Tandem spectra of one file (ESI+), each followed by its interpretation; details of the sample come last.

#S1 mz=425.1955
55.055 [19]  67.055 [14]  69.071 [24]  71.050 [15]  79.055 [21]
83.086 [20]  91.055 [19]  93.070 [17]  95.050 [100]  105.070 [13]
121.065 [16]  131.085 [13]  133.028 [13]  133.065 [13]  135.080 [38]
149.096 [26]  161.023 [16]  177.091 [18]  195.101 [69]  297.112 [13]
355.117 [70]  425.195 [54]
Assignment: Composition C25H29O6+; not identified further. Estimated probability 0.93. Collision energy 27.5.
Peaks:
  55.055 C4H7+
  67.055 C5H7+
  69.071 C5H9+
  71.050 C4H7O+
  79.055 C6H7+
  83.086 C6H11+
  91.055 C7H7+
  93.070 C7H9+
  95.050 C6H7O+
  105.070 C8H9+
  121.065 C8H9O+
  131.085 C10H11+
  133.028 C8H5O2+
  133.065 C9H9O+
  135.080 C9H11O+
  149.096 C10H13O+
  161.023 C9H5O3+
  177.091 C11H13O2+
  195.101 C11H15O3+
  425.195 C25H29O6+ (precursor)

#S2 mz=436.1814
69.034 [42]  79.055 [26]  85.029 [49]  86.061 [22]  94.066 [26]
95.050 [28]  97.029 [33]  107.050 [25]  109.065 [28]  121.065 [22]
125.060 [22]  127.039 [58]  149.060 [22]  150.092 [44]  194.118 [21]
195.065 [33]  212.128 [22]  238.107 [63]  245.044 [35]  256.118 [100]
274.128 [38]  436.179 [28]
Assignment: Ion formula probably C18H30NO11+. Estimated probability 0.83. Collision energy 27.5.
Peaks:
  69.034 C4H5O+
  79.055 C6H7+
  85.029 C4H5O2+
  95.050 C6H7O+
  97.029 C5H5O2+
  107.050 C7H7O+
  109.065 C7H9O+
  121.065 C8H9O+
  125.060 C7H9O2+
  127.039 C6H7O3+
  149.060 C9H9O2+
  150.092 C9H12NO+
  194.118 C11H16NO2+
  195.065 C10H11O4+
  212.128 C11H18NO3+
  238.107 C12H16NO4+
  256.118 C12H18NO5+
  274.128 C12H20NO6+
  436.179 C18H30NO11+ (precursor)

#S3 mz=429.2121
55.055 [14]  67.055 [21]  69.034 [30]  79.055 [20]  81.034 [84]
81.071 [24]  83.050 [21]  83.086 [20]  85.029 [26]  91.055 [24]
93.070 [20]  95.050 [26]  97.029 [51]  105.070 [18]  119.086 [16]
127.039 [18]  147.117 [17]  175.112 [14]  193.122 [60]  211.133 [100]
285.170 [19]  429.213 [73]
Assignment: Composition C21H33O9+; not identified further. Estimated probability 0.99. Collision energy 27.5.
Peaks:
  55.055 C4H7+
  67.055 C5H7+
  69.034 C4H5O+
  79.055 C6H7+
  81.034 C5H5O+
  81.071 C6H9+
  83.050 C5H7O+
  83.086 C6H11+
  85.029 C4H5O2+
  91.055 C7H7+
  93.070 C7H9+
  95.050 C6H7O+
  97.029 C5H5O2+
  105.070 C8H9+
  119.086 C9H11+
  127.039 C6H7O3+
  147.117 C11H15+
  175.112 C12H15O+
  193.122 C12H17O2+
  211.133 C12H19O3+
  285.170 C15H25O5+
  429.213 C21H33O9+ (precursor)

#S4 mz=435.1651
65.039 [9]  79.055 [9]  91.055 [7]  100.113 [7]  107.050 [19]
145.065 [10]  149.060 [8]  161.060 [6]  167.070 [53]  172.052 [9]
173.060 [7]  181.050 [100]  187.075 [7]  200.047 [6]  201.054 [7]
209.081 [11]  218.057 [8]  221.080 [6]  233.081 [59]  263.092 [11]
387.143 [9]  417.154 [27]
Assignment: Likely formula C22H26O9 ([M+H]+, ion C22H27O9+). Class: Furanoid lignans. Estimated probability 0.98. Collision energy 27.5.
Peaks:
  65.039 C5H5+
  79.055 C6H7+
  91.055 C7H7+
  107.050 C7H7O+
  145.065 C10H9O+
  149.060 C9H9O2+
  161.060 C10H9O2+
  167.070 C9H11O3+
  173.060 C11H9O2+
  181.050 C9H9O4+
  187.075 C12H11O2+
  209.081 C11H13O4+
  221.080 C12H13O4+
  233.081 C13H13O4+
  263.092 C14H15O5+
Chance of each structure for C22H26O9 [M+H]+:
  0.45 Ciwujiatone, COc1cc(C(=O)C2COC(c3cc(OC)c(O)c(OC)c3)C2CO)cc(OC)c1O
  0.55 other

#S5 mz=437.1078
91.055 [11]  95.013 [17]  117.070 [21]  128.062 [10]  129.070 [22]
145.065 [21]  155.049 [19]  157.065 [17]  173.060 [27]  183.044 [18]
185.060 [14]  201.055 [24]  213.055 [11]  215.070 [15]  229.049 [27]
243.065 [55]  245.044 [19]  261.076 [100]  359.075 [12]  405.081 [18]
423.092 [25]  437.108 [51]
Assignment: Composition C20H21O11+; not identified further. Estimated probability 0.97. Collision energy 27.5.
Peaks:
  91.055 C7H7+
  95.013 C5H3O2+
  117.070 C9H9+
  128.062 C10H8+•
  129.070 C10H9+
  145.065 C10H9O+
  155.049 C11H7O+
  157.065 C11H9O+
  173.060 C11H9O2+
  183.044 C12H7O2+
  185.060 C12H9O2+
  201.055 C12H9O3+
  213.055 C13H9O3+
  215.070 C13H11O3+
  229.049 C13H9O4+
  243.065 C14H11O4+
  245.044 C13H9O5+
  261.076 C14H13O5+
  405.081 C19H17O10+ loss of CH4O
  423.092 C19H19O11+ loss of CH2
  437.108 C20H21O11+ (precursor)

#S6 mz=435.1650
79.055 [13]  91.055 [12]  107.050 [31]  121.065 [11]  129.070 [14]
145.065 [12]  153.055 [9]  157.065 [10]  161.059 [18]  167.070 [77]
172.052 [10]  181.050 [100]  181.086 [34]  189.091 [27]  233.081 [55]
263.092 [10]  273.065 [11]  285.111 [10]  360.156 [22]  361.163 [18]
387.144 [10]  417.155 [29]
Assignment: Likely formula C22H26O9 ([M+H]+, ion C22H27O9+). Class: Furanoid lignans. Estimated probability 0.94. Collision energy 27.5.
Peaks:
  79.055 C6H7+
  91.055 C7H7+
  107.050 C7H7O+
  121.065 C8H9O+
  129.070 C10H9+
  145.065 C10H9O+
  153.055 C8H9O3+
  157.065 C11H9O+
  161.059 C10H9O2+
  167.070 C9H11O3+
  181.050 C9H9O4+
  181.086 C10H13O3+
  189.091 C12H13O2+
  233.081 C13H13O4+
  263.092 C14H15O5+
  360.156 C20H24O6+•
  387.144 C21H23O7+ loss of CH4O2
  417.155 C22H25O8+ loss of H2O
Chance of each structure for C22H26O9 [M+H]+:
  0.45 Ciwujiatone, COc1cc(C(=O)C2COC(c3cc(OC)c(O)c(OC)c3)C2CO)cc(OC)c1O
  0.55 other

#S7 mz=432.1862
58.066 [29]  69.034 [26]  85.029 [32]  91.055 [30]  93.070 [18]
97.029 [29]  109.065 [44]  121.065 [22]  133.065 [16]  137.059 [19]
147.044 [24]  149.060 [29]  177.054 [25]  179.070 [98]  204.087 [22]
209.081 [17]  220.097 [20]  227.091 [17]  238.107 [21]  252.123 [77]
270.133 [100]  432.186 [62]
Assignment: Ion formula probably C19H30NO10+. Estimated probability 0.80. Collision energy 27.5.
Peaks:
  58.066 C3H8N+
  69.034 C4H5O+
  85.029 C4H5O2+
  91.055 C7H7+
  93.070 C7H9+
  97.029 C5H5O2+
  109.065 C7H9O+
  121.065 C8H9O+
  133.065 C9H9O+
  137.059 C8H9O2+
  147.044 C9H7O2+
  149.060 C9H9O2+
  177.054 C10H9O3+
  179.070 C10H11O3+
  204.087 C8H14NO5+
  209.081 C11H13O4+
  220.097 C12H14NO3+
  227.091 C11H15O5+
  238.107 C12H16NO4+
  252.123 C13H18NO4+
  270.133 C13H20NO5+
  432.186 C19H30NO10+ (precursor)

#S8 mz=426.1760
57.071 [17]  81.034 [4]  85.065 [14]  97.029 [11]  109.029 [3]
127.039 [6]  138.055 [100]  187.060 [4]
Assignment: Composition C20H28NO9+; not identified further. Estimated probability 0.95. Collision energy 27.5.
Peaks:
  57.071 C4H9+
  81.034 C5H5O+
  85.065 C5H9O+
  97.029 C5H5O2+
  127.039 C6H7O3+
  138.055 C7H8NO2+

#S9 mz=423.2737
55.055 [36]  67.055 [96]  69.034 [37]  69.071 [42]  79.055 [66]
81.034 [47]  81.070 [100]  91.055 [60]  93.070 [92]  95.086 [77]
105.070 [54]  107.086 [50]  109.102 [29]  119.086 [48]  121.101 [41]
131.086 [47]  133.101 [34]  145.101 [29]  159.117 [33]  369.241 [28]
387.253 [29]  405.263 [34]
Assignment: Composition C24H39O6+; not identified further. Estimated probability 0.99. Collision energy 27.5.
Peaks:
  55.055 C4H7+
  67.055 C5H7+
  69.034 C4H5O+
  69.071 C5H9+
  79.055 C6H7+
  81.034 C5H5O+
  81.070 C6H9+
  91.055 C7H7+
  93.070 C7H9+
  95.086 C7H11+
  105.070 C8H9+
  107.086 C8H11+
  109.102 C8H13+
  119.086 C9H11+
  121.101 C9H13+
  131.086 C10H11+
  133.101 C10H13+
  145.101 C11H13+
  159.117 C12H15+
  387.253 C24H35O4+ loss of 2 H2O
  405.263 C24H37O5+ loss of H2O

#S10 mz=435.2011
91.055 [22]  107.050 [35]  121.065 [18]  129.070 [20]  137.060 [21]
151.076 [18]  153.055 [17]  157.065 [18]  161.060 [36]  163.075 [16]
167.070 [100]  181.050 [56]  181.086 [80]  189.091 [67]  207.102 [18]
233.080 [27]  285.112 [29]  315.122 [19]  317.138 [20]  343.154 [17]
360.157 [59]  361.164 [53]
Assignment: Composition C23H31O8+; not identified further. Estimated probability 0.99. Collision energy 27.5.
Peaks:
  91.055 C7H7+
  107.050 C7H7O+
  121.065 C8H9O+
  129.070 C10H9+
  137.060 C8H9O2+
  151.076 C9H11O2+
  153.055 C8H9O3+
  157.065 C11H9O+
  161.060 C10H9O2+
  163.075 C10H11O2+
  167.070 C9H11O3+
  181.050 C9H9O4+
  181.086 C10H13O3+
  189.091 C12H13O2+
  207.102 C12H15O3+
  233.080 C13H13O4+
  317.138 C18H21O5+
  343.154 C20H23O5+ loss of C3H8O3
  360.157 C20H24O6+•
  361.164 C20H25O6+ loss of C3H6O2

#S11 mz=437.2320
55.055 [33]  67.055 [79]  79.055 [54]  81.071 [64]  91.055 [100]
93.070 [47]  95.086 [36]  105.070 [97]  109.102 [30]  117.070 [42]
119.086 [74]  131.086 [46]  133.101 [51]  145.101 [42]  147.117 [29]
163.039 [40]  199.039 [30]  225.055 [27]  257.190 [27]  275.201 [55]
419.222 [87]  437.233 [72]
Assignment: Ion formula probably C27H33O5+. Estimated probability 0.78. Collision energy 27.5.
Peaks:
  55.055 C4H7+
  67.055 C5H7+
  79.055 C6H7+
  81.071 C6H9+
  91.055 C7H7+
  93.070 C7H9+
  95.086 C7H11+
  105.070 C8H9+
  109.102 C8H13+
  117.070 C9H9+
  119.086 C9H11+
  131.086 C10H11+
  133.101 C10H13+
  145.101 C11H13+
  147.117 C11H15+
  163.039 C9H7O3+
  199.039 C12H7O3+
  225.055 C14H9O3+
  257.190 C18H25O+
  275.201 C18H27O2+
  419.222 C27H31O4+ loss of H2O
  437.233 C27H33O5+ (precursor)

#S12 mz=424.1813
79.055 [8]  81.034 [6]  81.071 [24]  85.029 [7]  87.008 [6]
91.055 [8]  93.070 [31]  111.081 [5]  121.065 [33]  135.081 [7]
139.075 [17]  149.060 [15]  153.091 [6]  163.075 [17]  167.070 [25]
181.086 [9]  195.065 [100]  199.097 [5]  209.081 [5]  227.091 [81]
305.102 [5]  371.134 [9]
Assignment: Likely formula C17H26O11 ([M+NH4]+, ion C17H30NO11+). Class: Prenol lipids. Estimated probability 1.00. Collision energy 27.5.
Peaks:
  79.055 C6H7+
  81.034 C5H5O+
  81.071 C6H9+
  85.029 C4H5O2+
  87.008 C3H3O3+
  91.055 C7H7+
  93.070 C7H9+
  111.081 C7H11O+
  121.065 C8H9O+
  135.081 C9H11O+
  139.075 C8H11O2+
  149.060 C9H9O2+
  153.091 C9H13O2+
  163.075 C10H11O2+
  167.070 C9H11O3+
  181.086 C10H13O3+
  195.065 C10H11O4+
  199.097 C10H15O4+
  209.081 C11H13O4+
  227.091 C11H15O5+
  305.102 C16H17O6+
  371.134 C17H23O9+ loss of 2 H2O + NH3

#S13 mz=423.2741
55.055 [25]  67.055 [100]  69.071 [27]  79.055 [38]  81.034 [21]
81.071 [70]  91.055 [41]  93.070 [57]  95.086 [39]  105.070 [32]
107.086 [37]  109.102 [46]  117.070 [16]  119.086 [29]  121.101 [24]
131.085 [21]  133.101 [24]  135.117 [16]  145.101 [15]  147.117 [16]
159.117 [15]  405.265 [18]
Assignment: Composition C24H39O6+; not identified further. Estimated probability 0.99. Collision energy 27.5.
Peaks:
  55.055 C4H7+
  67.055 C5H7+
  69.071 C5H9+
  79.055 C6H7+
  81.034 C5H5O+
  81.071 C6H9+
  91.055 C7H7+
  93.070 C7H9+
  95.086 C7H11+
  105.070 C8H9+
  107.086 C8H11+
  109.102 C8H13+
  117.070 C9H9+
  119.086 C9H11+
  121.101 C9H13+
  131.085 C10H11+
  133.101 C10H13+
  135.117 C10H15+
  145.101 C11H13+
  147.117 C11H15+
  159.117 C12H15+
  405.265 C24H37O5+ loss of H2O

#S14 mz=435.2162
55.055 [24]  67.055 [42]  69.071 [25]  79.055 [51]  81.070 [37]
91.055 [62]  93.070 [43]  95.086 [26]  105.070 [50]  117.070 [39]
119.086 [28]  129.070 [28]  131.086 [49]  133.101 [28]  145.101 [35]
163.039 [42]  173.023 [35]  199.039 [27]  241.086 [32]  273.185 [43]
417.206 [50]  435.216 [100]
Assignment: Ion formula probably C27H31O5+. Estimated probability 0.54. Collision energy 27.5.
Peaks:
  55.055 C4H7+
  67.055 C5H7+
  69.071 C5H9+
  79.055 C6H7+
  81.070 C6H9+
  91.055 C7H7+
  93.070 C7H9+
  95.086 C7H11+
  105.070 C8H9+
  117.070 C9H9+
  119.086 C9H11+
  129.070 C10H9+
  131.086 C10H11+
  133.101 C10H13+
  145.101 C11H13+
  163.039 C9H7O3+
  199.039 C12H7O3+
  241.086 C15H13O3+
  273.185 C18H25O2+
  417.206 C27H29O4+ loss of H2O
  435.216 C27H31O5+ (precursor)

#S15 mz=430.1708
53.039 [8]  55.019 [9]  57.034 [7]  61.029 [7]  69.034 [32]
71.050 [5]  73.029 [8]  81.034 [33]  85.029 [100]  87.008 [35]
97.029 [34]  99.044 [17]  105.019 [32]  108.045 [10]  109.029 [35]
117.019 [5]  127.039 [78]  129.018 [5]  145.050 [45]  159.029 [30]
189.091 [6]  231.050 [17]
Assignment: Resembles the [M+NH4]+ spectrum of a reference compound (Cc1cc(OC2OC(COC(=O)CC(=O)O)C(O)C(O)C2O)c(C(C)C)cc1O, m/z 432.1864); the precursor differs by -H2. Formula C19H24O10, [M+NH4]+. Collision energy 27.5.
Peaks:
  53.039 C4H5+
  55.019 C3H3O+
  57.034 C3H5O+
  61.029 C2H5O2+
  69.034 C4H5O+
  71.050 C4H7O+
  73.029 C3H5O2+
  81.034 C5H5O+
  85.029 C4H5O2+
  87.008 C3H3O3+
  97.029 C5H5O2+
  99.044 C5H7O2+
  105.019 C3H5O4+
  108.045 C6H6NO+
  109.029 C6H5O2+
  117.019 C4H5O4+
  127.039 C6H7O3+
  129.018 C5H5O4+
  145.050 C6H9O4+
  159.029 C6H7O5+
  189.091 C12H13O2+
  231.050 C9H11O7+

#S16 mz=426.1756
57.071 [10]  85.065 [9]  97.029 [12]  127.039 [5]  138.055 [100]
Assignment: Composition C20H28NO9+; not identified further. Estimated probability 0.95. Collision energy 27.5.
Peaks:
  57.071 C4H9+
  85.065 C5H9O+
  97.029 C5H5O2+
  127.039 C6H7O3+
  138.055 C7H8NO2+

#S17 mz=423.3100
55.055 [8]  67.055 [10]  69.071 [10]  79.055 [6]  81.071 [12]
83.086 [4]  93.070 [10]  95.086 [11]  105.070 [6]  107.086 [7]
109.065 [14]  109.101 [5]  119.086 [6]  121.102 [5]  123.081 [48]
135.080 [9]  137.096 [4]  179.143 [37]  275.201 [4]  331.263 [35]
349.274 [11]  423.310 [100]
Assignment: Likely formula C25H42O5 ([M+H]+, ion C25H43O5+). Estimated probability 0.83. Collision energy 27.5.
Peaks:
  55.055 C4H7+
  67.055 C5H7+
  69.071 C5H9+
  79.055 C6H7+
  81.071 C6H9+
  83.086 C6H11+
  93.070 C7H9+
  95.086 C7H11+
  105.070 C8H9+
  107.086 C8H11+
  109.065 C7H9O+
  109.101 C8H13+
  119.086 C9H11+
  121.102 C9H13+
  123.081 C8H11O+
  135.080 C9H11O+
  137.096 C9H13O+
  179.143 C12H19O+
  275.201 C18H27O2+
  331.263 C22H35O2+ loss of C3H8O3
  349.274 C22H37O3+ loss of C3H6O2
  423.310 C25H43O5+ (precursor)
Chance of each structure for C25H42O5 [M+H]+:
  0.16 CCCCCc1oc(C=CCCCCCCCCC(=O)OCC(O)CO)c(C)c1C (in silico)
  0.84 other

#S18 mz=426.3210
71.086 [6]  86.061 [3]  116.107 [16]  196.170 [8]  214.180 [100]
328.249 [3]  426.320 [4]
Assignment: Ion formula probably C24H44NO5+. Estimated probability 0.78. Collision energy 27.5.
Peaks:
  71.086 C5H11+
  116.107 C6H14NO+
  196.170 C12H22NO+
  214.180 C12H24NO2+
  426.320 C24H44NO5+ (precursor)

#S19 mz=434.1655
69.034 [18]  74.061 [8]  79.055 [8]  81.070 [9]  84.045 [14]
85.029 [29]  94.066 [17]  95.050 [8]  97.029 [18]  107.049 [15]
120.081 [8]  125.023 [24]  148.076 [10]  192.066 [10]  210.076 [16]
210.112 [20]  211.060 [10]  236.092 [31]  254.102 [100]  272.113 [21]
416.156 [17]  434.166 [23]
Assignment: Composition C18H28NO11+; not identified further. Estimated probability 0.99. Collision energy 27.5.
Peaks:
  69.034 C4H5O+
  74.061 C3H8NO+
  79.055 C6H7+
  81.070 C6H9+
  84.045 C4H6NO+
  85.029 C4H5O2+
  94.066 C6H8N+
  95.050 C6H7O+
  97.029 C5H5O2+
  107.049 C7H7O+
  120.081 C8H10N+
  125.023 C6H5O3+
  148.076 C9H10NO+
  192.066 C10H10NO3+
  210.076 C10H12NO4+
  211.060 C10H11O5+
  236.092 C12H14NO4+
  254.102 C12H16NO5+
  272.113 C12H18NO6+
  416.156 C18H26NO10+ loss of H2O
  434.166 C18H28NO11+ (precursor)

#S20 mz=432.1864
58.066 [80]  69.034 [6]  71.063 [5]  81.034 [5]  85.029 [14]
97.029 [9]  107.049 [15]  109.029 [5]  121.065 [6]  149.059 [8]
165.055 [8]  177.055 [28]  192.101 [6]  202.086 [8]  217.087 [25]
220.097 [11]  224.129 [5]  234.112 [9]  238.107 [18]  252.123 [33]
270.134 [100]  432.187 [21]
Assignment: Likely formula C19H29NO10 ([M+H]+, ion C19H30NO10+). Estimated probability 0.93. Collision energy 27.5.
Peaks:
  58.066 C3H8N+
  69.034 C4H5O+
  81.034 C5H5O+
  85.029 C4H5O2+
  97.029 C5H5O2+
  107.049 C7H7O+
  109.029 C6H5O2+
  121.065 C8H9O+
  149.059 C9H9O2+
  165.055 C9H9O3+
  177.055 C10H9O3+
  192.101 C11H14NO2+
  202.086 C12H12NO2+
  217.087 C13H13O3+
  220.097 C12H14NO3+
  224.129 C12H18NO3+
  238.107 C12H16NO4+
  252.123 C13H18NO4+
  270.134 C13H20NO5+
  432.187 C19H30NO10+ (precursor)

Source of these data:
Source given for the study: Lonicera japonica
Acquired on: Q Exactive
Data set: Reference metabolome of Lonicera japonica, several tissues, redundant spectra removed
